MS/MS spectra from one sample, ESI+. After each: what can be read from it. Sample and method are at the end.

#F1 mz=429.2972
**dominant, above 70% of base peak** 411.2878 [C27H39O3+ (loss of H2O)]
**major, 30-70%** 95.0856 [C7H11+] 107.0855 [C8H11+] 145.1012 [C11H13+] 147.1167 [C11H15+] 159.1169 [C12H15+] 213.1639 [C16H21+] 253.1948 412.2905 429.3004 [C27H41O4+ precursor]
**minor, 10-30%** 81.0701 93.0700 109.1013 [C8H13+] 119.0856 [C9H11+] 121.1011 133.1012 157.1012 [C12H13+] 161.1326 [C12H17+] 171.1168 [C13H15+] 173.1325 [C13H17+] 199.1480 [C15H19+] 383.2944
Result: Level 3: related to the [M+H-H2O]+ ion of a known compound, CC(C=CC(=O)O)C1CCC2C3C(O)CC4CC(O)CCC4(C)C3CCC12C, with +C3H4O (+56.0262 Da). Ion formula C27H41O4+. The link is tentative. It comes off at 276 s.

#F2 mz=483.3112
**dominant, above 70% of base peak** 159.1169 [C12H15+]
**major, 30-70%** 95.0855 [C7H11+] 107.0855 109.1013 [C8H13+] 119.0856 [C9H11+] 121.1012 133.1011 145.1012 [C11H13+] 147.1168 [C11H15+] 161.1326 [C12H17+] 171.1169 [C13H15+] 173.1325 [C13H17+] 175.1482 [C13H19+] 185.1325 [C14H17+] 187.1481 [C14H19+] 203.1431 231.1381 [C15H19O2+]
**minor, 10-30%** 157.1013 [C12H13+] 183.1169 [C14H15+] 189.1274 [C13H17O+] 199.1481 [C15H19+] 217.1587 [C15H21O+]
Result: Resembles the [M+H-H2O]+ spectrum of Arjungenin (CC1(C)CCC2(C(=O)O)CCC3(C)C(=CCC4C5(C)CC(O)C(O)C(C)(CO)C5CCC43C)C2C1O, m/z 487.3418); the precursor differs by -H4. Ion formula C30H43O5+. The formula is firmer than the structure. It comes off at 280 s.

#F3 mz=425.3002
**dominant, above 70% of base peak** 151.0755 [C9H11O2+] 191.1067 [C12H15O2+] 285.2420 [C17H33O3+]
**major, 30-70%** 95.0855 [C7H11+] 109.1013 [C8H13+]
**minor, 10-30%** 62.0605 [C2H8NO+] 81.0701 [C6H9+] 93.0701 [C7H9+] 107.0855 [C8H11+] 114.0914 [C6H12NO+] 121.1012 123.0440 [C7H7O2+] 133.1012 145.1012 [C11H13+] 147.1169 [C11H15+] 149.0962 [C10H13O+] 157.1012 [C12H13+] 159.1169 [C12H15+] 192.1099 201.1639 [C15H21+] 205.1223 [C13H17O2+] 253.1949
Result: Formula C23H40N2O5 ([M+H]+), rings plus double bonds: 5. No structure assigned. It comes off at 289 s.

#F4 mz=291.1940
**dominant, above 70% of base peak** 291.1948 [C18H27O3+ precursor]
**major, 30-70%** 57.0704 [C4H9+] 71.0859 [C5H11+] 81.0701 [C6H9+] 85.0649 [C5H9O+] 93.0698 [C7H9+] 95.0855 [C7H11+] 99.0804 [C6H11O+] 107.0854 [C8H11+] 121.1010 135.1169 [C10H15+] 273.1845 [C18H25O2+ (loss of H2O)]
**minor, 10-30%** 67.0547 [C5H7+] 79.0543 [C6H7+] 95.0491 [C6H7O+] 105.0699 [C8H9+] 109.1011 [C8H13+] 149.1324 [C11H17+] 165.0909 [C10H13O2+] 175.1116 [C12H15O+] 193.1222 [C12H17O2+ (loss of C6H10O)] 245.1897
Result: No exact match. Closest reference: FA 18:4 ([M+H]+ 277.2162), shifted by +13.9793 (+O -H2). Ion C18H27O3+, neutral C18H26O3. Likely change: CH2 oxidized to a carbonyl. The scaffold is a hypothesis. It comes off at 297 s.

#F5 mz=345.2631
**dominant, above 70% of base peak** 95.0856 [C7H11+] 121.1012 277.2156 [C18H29O2+ (loss of CH8O3)]
**major, 30-70%** 62.0605 67.0546 [C5H7+] 69.0702 [C5H9+] 81.0701 [C6H9+] 93.0699 [C7H9+] 107.0855 [C8H11+] 109.1012 [C8H13+] 130.0651 135.1167 [C10H15+] 137.0596 [C8H9O2+] 156.0809 165.0910 [C10H13O2+] 193.1223 277.1795 279.1953 [C17H27O3+ (loss of C2H10O2)] 309.2426 [C19H33O3+ (loss of 2 H2O)]
**minor, 10-30%** 97.1012 [C7H13+] 133.1012 149.1324 [C11H17+]
Result: Ion C19H37O5+, likely [M+H]+ of C19H36O5; structure open. Class: Fatty Acyls. Confidence 0.92. It comes off at 301 s.

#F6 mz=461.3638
**dominant, above 70% of base peak** 95.0855 [C7H11+] 177.1638 [C13H21+]
**major, 30-70%** 81.0700 [C6H9+] 107.0856 [C8H11+] 109.1012 [C8H13+] 119.0856 [C9H11+] 121.1012 133.1012 135.1168 [C10H15+] 147.1168 [C11H15+] 149.0962 [C10H13O+] 149.1325 [C11H17+] 151.0754 [C9H11O2+] 159.1169 [C12H15+] 161.1326 [C12H17+] 173.1325 [C13H17+] 175.1482 [C13H19+] 189.1637 [C14H21+] 201.1637 [C15H21+] 231.1743 [C16H23O+] 367.2995 [C26H39O+ (loss of C3H10O3)] 443.3521 [C29H47O3+ (loss of H2O)]
Result: Ion C29H49O4+, likely [M+H]+ of C29H48O4; structure open. Confidence 0.78. It comes off at 307 s.

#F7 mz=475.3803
**dominant, above 70% of base peak** 95.0855 [C7H11+] 149.0963 [C10H13O+]
**major, 30-70%** 81.0701 [C6H9+] 107.0855 [C8H11+] 109.1012 [C8H13+] 111.0804 [C7H11O+] 119.0856 [C9H11+] 121.1012 123.1168 [C9H15+] 133.1011 135.1168 [C10H15+] 147.1168 [C11H15+] 149.1327 [C11H17+] 159.1167 [C12H15+] 161.1326 [C12H17+] 175.1482 [C13H19+] 177.1640 [C13H21+] 189.1639 [C14H21+] 193.1587 [C13H21O+] 194.1620 195.0029
**minor, 10-30%** 176.1517
Result: Composition C30H51O4+; not identified further. Class: Prenol lipids. Confidence 1.00. It comes off at 309 s.

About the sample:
Organism or sample type: Mus musculus
Instrument: Q Exactive
Preparation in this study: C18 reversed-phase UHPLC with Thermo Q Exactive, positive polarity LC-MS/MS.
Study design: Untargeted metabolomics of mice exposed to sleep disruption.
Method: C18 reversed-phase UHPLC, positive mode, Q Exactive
Treatment: sleep disruption (group not specified)
Strain: C57BL/6N
Data set: ONR MouseStudy
Repository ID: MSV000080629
